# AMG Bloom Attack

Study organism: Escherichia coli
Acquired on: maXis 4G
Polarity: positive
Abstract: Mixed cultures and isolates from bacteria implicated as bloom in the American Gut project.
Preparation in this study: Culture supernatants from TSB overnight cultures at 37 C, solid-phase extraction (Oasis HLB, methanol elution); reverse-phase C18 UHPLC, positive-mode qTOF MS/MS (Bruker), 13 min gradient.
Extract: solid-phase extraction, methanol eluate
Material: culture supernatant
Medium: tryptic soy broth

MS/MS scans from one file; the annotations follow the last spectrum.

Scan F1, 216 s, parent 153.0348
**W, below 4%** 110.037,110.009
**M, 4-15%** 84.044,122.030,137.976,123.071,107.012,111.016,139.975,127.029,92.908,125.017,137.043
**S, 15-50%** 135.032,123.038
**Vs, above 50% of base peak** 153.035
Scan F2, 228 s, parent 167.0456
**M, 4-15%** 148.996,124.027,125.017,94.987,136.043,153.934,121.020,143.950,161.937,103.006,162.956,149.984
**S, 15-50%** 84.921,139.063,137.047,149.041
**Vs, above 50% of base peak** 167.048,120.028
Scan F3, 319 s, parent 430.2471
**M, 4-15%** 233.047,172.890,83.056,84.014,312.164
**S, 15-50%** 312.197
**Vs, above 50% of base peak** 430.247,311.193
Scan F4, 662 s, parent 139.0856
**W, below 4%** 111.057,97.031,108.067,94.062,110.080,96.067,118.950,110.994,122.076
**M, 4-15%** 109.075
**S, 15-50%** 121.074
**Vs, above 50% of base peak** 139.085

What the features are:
F1 (153.0348): No annotation.
F2 (167.0456): No annotation.
F3 (430.2471): Unknown.
F4 (139.0856): Likely formula C7H10N2O ([M+H]+, ion C7H11N2O+).
Fragment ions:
- m/z 139.085 C7H11N2O+ precursor
- m/z 121.074 C7H9N2+ (loss of H2O)
- m/z 109.075 C6H9N2+ (loss of CH2O)
Structure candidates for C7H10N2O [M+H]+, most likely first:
- 2-(3-methylpyrazin-2-yl)ethanol, Cc1nccnc1CCO, p=15%
- 2-(6-methylpyrazin-2-yl)ethanol, Cc1cncc(CCO)n1, p=15%
- 2-(5-methylpyrazin-2-yl)ethanol, Cc1cnc(CCO)cn1, p=5%
- 3-(2-methyl-1H-imidazol-5-yl)prop-2-en-1-ol, Cc1ncc(C=CCO)[nH]1, p=3%
- something else, p=62%
